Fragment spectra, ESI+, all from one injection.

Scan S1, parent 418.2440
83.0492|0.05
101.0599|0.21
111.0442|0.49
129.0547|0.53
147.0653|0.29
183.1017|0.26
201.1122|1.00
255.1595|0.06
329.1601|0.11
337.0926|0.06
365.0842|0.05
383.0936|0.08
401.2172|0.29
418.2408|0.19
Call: Main product ions: 201.1122 C10H17O4+, 129.0547 C6H9O3+, 111.0442 C6H7O2+. Composition C20H36NO8+; not identified further. Observed at 1.9 min.

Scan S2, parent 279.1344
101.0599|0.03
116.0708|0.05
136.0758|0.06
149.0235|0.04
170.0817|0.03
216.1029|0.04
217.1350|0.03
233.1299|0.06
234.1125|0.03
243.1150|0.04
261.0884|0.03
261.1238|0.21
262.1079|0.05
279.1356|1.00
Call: Assigned ions: 261.1238 C14H17N2O3+, 136.0758 C8H10NO+. Composition C14H19N2O4+; not identified further. Observed at 2.2 min.

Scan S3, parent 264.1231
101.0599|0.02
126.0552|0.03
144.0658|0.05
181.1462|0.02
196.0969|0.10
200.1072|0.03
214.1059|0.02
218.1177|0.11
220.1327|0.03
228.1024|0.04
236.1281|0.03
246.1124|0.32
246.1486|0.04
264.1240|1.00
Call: Peaks explained: 246.1124 C14H16NO3+, 218.1177 C13H16NO2+. Composition C14H18NO4+; not identified further. Observed at 1.9 min.

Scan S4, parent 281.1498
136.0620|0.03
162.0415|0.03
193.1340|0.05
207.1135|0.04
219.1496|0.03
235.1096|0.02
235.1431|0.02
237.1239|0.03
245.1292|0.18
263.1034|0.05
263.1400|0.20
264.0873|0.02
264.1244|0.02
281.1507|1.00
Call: Main product ions: 263.1400 C14H19N2O3+, 245.1292 C14H17N2O2+, 207.1135 C11H15N2O2+, 193.1340 C11H17N2O+. Composition C14H21N2O4+; not identified further. Observed at 2.2 min.

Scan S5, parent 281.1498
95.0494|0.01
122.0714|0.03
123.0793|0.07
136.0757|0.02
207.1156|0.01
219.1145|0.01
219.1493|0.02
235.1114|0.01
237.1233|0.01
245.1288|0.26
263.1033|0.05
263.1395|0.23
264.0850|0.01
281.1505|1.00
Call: Fragment formulas: 263.1395 C14H19N2O3+, 245.1288 C14H17N2O2+, 219.1493 C13H19N2O+, 136.0757 C8H10NO+. Composition C14H21N2O4+; not identified further. Observed at 1.9 min.

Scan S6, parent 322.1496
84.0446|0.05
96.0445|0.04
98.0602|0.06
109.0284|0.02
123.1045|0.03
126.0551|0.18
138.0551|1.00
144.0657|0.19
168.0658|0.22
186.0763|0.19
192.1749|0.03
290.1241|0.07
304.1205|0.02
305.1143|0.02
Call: Fragments: 290.1241 C12H20NO7+, 186.0763 C8H12NO4+, 168.0658 C8H10NO3+, 144.0657 C6H10NO3+, 138.0551 C7H8NO2+, 126.0551 C6H8NO2+. Likely formula C13H23NO8 ([M+H]+, ion C13H24NO8+). Class: Organooxygen compounds. Observed at 2.1 min.
Structure candidates for C13H23NO8 [M+H]+, most likely first: COC(=O)C(C)OC1C(O)C(CO)OC(OC)C1NC(C)=O (0.30); CC(=O)NC1C(OCCCCC(=O)O)OC(CO)C(O)C1O (0.03); none of these (0.67)

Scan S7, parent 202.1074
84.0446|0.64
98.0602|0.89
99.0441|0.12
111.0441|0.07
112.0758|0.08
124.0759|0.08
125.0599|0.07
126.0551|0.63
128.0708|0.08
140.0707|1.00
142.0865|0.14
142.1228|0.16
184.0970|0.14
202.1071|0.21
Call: Main product ions: 184.0970 C9H14NO3+, 142.0865 C7H12NO2+, 140.0707 C7H10NO2+, 126.0551 C6H8NO2+, 98.0602 C5H8NO+, 84.0446 C4H6NO+. Composition C9H16NO4+; not identified further. Observed at 1.9 min.

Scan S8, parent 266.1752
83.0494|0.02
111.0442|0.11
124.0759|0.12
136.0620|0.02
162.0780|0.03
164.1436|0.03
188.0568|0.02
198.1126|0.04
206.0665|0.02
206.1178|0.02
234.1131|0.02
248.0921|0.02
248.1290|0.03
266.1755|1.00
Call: Composition C15H24NO3+; not identified further. Observed at 2.2 min.

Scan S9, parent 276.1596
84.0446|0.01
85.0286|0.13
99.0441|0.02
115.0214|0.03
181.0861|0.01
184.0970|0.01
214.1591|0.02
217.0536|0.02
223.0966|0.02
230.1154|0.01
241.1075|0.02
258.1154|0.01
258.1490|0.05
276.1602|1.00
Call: Fragment formulas: 258.1490 C16H20NO2+, 85.0286 C4H5O2+. Composition C16H22NO3+; not identified further. Observed at 2.3 min.
Structure candidates for C16H21NO3 [M+H]+, most likely first: Annotine, CC12CC34C5CCCN3CC=CC4(O)C1CC5OC2=O (0.11); O=C1CC2=C(CCCN3CCC4=CCC(O)CC423)CO1 (0.04); C=C(CN1CCC(c2ccc(CO)cc2)CC1)C(=O)O (0.03); none of these (0.82)

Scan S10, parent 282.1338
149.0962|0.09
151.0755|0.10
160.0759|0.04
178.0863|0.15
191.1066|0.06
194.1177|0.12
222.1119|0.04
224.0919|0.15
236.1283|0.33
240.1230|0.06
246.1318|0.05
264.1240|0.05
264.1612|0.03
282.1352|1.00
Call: Fragment formulas: 236.1283 C13H18NO3+, 224.0919 C11H14NO4+, 194.1177 C11H16NO2+, 178.0863 C10H12NO2+. Likely formula C14H19NO5 ([M+H]+, ion C14H20NO5+). Class: Carboxylic acids and derivatives. Observed at 2.1 min.
Structure candidates for C14H19NO5 [M+H]+, most likely first: CC(=O)C=CC=C(C)C1CNC(C(=O)O)C1CC(=O)O (in silico) (0.22); none of these (0.78)

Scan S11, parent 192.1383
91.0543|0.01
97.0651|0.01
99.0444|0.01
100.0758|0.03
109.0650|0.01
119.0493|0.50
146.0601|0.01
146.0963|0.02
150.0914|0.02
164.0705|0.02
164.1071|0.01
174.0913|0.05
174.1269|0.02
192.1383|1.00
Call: Main product ions: 119.0493 C8H7O+, 100.0758 C5H10NO+. Composition C12H18NO+; not identified further. Class: Benzene and substituted derivatives. Observed at 2.1 min.

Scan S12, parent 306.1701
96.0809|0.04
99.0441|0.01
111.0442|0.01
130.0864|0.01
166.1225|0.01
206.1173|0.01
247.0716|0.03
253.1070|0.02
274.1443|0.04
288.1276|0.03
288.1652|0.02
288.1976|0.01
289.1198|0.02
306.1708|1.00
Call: Assigned ions: 274.1443 C16H20NO3+, 130.0864 C6H12NO2+, 96.0809 C6H10N+. Composition C17H24NO4+; not identified further. Observed at 2.0 min.

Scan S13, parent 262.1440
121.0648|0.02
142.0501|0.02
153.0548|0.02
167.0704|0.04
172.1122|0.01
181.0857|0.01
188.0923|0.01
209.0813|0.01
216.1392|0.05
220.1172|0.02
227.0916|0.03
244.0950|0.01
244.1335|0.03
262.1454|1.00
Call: Fragment formulas: 244.1335 C15H18NO2+, 216.1392 C14H18NO+, 167.0704 C9H11O3+, 153.0548 C8H9O3+, 142.0501 C6H8NO3+, 121.0648 C8H9O+. Composition C15H20NO3+; not identified further. Observed at 2.0 min.
Structure candidates for C15H19NO3 [M+H]+, most likely first: O=C1C=C2C(CCN3C(=O)CC4CCCCC243)CO1 (0.10); none of these (0.90)

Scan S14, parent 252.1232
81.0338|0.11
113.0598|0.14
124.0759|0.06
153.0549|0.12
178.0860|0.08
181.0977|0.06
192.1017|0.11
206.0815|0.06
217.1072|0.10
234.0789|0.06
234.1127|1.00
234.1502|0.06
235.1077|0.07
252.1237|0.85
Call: Peaks explained: 234.1127 C13H16NO3+, 192.1017 C11H14NO2+, 178.0860 C10H12NO2+, 153.0549 C8H9O3+, 113.0598 C6H9O2+, 81.0338 C5H5O+. Composition C13H18NO4+; not identified further. Observed at 2.1 min.

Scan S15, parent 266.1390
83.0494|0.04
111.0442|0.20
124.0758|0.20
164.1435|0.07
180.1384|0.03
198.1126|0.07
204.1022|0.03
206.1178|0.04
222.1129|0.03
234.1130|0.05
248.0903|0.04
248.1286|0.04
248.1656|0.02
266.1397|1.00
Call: Peaks explained: 124.0758 C7H10NO+, 111.0442 C6H7O2+. Composition C14H20NO4+; not identified further. Observed at 2.2 min.

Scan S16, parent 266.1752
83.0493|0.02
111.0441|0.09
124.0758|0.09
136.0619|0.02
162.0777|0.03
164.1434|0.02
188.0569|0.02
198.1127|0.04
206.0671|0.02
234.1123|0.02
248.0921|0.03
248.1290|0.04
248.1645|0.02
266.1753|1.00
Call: Fragment formulas: 198.1127 C10H16NO3+, 124.0758 C7H10NO+, 111.0441 C6H7O2+. Composition C15H24NO3+; not identified further. Observed at 2.1 min.

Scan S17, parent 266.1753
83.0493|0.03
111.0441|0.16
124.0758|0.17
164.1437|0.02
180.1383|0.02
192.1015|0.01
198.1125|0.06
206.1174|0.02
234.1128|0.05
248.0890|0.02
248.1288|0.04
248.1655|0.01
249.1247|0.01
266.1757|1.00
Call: Main product ions: 198.1125 C10H16NO3+, 124.0758 C7H10NO+, 111.0441 C6H7O2+, 83.0493 C5H7O+. Composition C15H24NO3+; not identified further. Observed at 2.3 min.

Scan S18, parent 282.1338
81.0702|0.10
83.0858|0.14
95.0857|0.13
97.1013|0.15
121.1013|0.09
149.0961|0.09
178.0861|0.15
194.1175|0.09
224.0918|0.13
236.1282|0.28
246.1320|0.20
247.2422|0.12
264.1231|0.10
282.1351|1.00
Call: Assigned ions: 236.1282 C13H18NO3+, 178.0861 C10H12NO2+, 97.1013 C7H13+, 83.0858 C6H11+. Likely formula C14H19NO5 ([M+H]+, ion C14H20NO5+). Observed at 1.9 min.

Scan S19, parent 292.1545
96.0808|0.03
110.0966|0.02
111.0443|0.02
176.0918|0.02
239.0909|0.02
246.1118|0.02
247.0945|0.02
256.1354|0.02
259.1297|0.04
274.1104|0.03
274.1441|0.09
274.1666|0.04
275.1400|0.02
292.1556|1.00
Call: Fragment formulas: 274.1441 C16H20NO3+, 246.1118 C14H16NO3+, 110.0966 C7H12N+, 96.0808 C6H10N+. Composition C16H22NO4+; not identified further. Observed at 2.1 min.

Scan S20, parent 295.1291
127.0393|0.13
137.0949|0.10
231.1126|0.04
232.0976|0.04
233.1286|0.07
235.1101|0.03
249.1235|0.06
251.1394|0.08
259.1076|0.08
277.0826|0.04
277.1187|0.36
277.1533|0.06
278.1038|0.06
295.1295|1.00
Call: Fragments: 277.1187 C14H17N2O4+, 127.0393 C6H7O3+. Composition C14H19N2O5+; not identified further. Observed at 1.9 min.

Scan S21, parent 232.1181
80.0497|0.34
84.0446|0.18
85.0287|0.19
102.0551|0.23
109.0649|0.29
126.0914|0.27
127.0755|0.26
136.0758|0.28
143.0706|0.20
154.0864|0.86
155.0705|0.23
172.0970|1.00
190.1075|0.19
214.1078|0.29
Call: Assigned ions: 172.0970 C8H14NO3+, 154.0864 C8H12NO2+. Likely formula C10H17NO5 ([M+H]+, ion C10H18NO5+). Observed at 1.9 min.

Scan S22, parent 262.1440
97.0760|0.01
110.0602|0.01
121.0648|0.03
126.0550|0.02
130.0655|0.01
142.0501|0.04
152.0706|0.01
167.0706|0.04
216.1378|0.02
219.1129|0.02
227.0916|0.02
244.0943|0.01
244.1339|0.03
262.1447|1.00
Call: Fragments: 167.0706 C9H11O3+, 142.0501 C6H8NO3+. Best ion formula, uncertain: C15H20NO3+. Observed at 2.1 min.

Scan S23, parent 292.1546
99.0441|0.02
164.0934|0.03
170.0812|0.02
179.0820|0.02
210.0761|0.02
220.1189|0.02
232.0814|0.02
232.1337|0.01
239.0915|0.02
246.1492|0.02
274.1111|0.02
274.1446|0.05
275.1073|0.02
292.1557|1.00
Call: Fragment formulas: 274.1446 C16H20NO3+, 210.0761 C10H12NO4+, 170.0812 C8H12NO3+. Composition C16H22NO4+; not identified further. Observed at 1.8 min.

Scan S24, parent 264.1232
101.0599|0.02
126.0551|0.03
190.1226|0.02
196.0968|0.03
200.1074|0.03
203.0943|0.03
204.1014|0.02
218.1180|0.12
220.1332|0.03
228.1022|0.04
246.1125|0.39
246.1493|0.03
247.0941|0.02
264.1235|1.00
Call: Fragment formulas: 246.1125 C14H16NO3+, 228.1022 C14H14NO2+, 218.1180 C13H16NO2+, 196.0968 C10H14NO3+. Composition C14H18NO4+; not identified further. Observed at 2.0 min.

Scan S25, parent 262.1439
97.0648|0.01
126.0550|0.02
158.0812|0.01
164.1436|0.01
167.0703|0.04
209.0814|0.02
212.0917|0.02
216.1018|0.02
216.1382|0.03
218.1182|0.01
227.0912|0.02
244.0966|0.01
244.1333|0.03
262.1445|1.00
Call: Composition C15H20NO3+; not identified further. Observed at 1.9 min.
Structure candidates for C15H19NO3 [M+H]+, most likely first: O=C1C=C2C(CCN3C(=O)CC4CCCCC243)CO1 (0.10); none of these (0.90)

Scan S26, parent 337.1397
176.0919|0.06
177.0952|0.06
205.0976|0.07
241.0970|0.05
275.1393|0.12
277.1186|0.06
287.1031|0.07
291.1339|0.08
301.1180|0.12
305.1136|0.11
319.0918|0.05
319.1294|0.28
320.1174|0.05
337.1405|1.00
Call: Fragment formulas: 319.1294 C16H19N2O5+, 305.1136 C15H17N2O5+, 301.1180 C16H17N2O4+, 275.1393 C15H19N2O3+. Likely formula C16H20N2O6 ([M+H]+, ion C16H21N2O6+). Observed at 2.2 min.

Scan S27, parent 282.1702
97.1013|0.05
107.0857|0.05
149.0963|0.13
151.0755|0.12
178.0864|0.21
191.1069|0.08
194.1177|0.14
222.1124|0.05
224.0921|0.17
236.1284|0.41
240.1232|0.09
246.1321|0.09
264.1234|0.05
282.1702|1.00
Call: Main product ions: 236.1284 C13H18NO3+, 224.0921 C11H14NO4+, 194.1177 C11H16NO2+, 178.0864 C10H12NO2+, 151.0755 C9H11O2+, 149.0963 C10H13O+. Composition C15H24NO4+; not identified further. Observed at 2.0 min.

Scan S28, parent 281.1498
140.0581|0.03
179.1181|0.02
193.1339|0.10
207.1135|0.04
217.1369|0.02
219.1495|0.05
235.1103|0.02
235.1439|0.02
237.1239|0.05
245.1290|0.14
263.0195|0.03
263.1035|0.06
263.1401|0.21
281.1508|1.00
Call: Peaks explained: 263.1401 C14H19N2O3+, 245.1290 C14H17N2O2+, 237.1239 C12H17N2O3+, 193.1339 C11H17N2O+. Composition C14H21N2O4+; not identified further. Observed at 2.3 min.

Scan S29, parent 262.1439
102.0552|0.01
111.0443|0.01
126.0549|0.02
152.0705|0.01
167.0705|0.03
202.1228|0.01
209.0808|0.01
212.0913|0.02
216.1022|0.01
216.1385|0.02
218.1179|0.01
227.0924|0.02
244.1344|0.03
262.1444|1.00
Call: Fragments: 244.1344 C15H18NO2+, 216.1385 C14H18NO+, 216.1022 C13H14NO2+, 167.0705 C9H11O3+, 152.0705 C8H10NO2+, 126.0549 C6H8NO2+. Composition C15H20NO3+; not identified further. Observed at 1.8 min.
Structure candidates for C15H19NO3 [M+H]+, most likely first: CC1=C2C3OC(=O)C(C)C3CCC2(C)C=CC1=NO (0.10); O=C1CC2C(=CO1)CCN1C(=O)CC3CCCCC321 (0.06); none of these (0.84)

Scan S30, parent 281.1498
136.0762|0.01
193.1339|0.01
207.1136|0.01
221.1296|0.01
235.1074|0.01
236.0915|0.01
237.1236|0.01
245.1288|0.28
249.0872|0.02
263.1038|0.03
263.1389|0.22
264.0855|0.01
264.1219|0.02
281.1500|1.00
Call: Fragment formulas: 263.1389 C14H19N2O3+, 245.1288 C14H17N2O2+, 207.1136 C11H15N2O2+, 193.1339 C11H17N2O+. Composition C14H21N2O4+; not identified further. Observed at 2.1 min.

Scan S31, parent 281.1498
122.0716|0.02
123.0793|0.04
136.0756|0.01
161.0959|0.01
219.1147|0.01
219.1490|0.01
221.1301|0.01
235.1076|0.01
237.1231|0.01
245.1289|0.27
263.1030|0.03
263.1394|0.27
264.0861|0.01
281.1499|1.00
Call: Fragment formulas: 263.1394 C14H19N2O3+, 245.1289 C14H17N2O2+. Composition C14H21N2O4+; not identified further. Observed at 1.8 min.

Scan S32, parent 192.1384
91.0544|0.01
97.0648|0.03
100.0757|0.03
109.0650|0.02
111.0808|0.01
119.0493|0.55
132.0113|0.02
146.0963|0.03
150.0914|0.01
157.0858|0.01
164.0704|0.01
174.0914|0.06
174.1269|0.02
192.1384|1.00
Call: Main product ions: 119.0493 C8H7O+, 100.0757 C5H10NO+. Composition C12H18NO+; not identified further. Class: Benzene and substituted derivatives. Observed at 2.0 min.

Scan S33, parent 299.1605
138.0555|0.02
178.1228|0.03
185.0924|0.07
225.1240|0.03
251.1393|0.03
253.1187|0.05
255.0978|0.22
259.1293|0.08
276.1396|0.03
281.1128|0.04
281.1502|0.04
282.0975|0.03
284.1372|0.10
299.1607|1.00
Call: Fragments: 259.1293 C11H19N2O5+, 255.0978 C11H15N2O5+, 253.1187 C12H17N2O4+, 185.0924 C8H13N2O3+. Likely formula C14H22N2O5 ([M+H]+, ion C14H23N2O5+). Observed at 2.2 min.

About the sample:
Acquired on: Q Exactive
Study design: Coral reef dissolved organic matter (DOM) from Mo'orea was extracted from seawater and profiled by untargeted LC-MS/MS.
This injection: method: Q Exactive LC-MS/MS, PPL extract; run type: standard
Title: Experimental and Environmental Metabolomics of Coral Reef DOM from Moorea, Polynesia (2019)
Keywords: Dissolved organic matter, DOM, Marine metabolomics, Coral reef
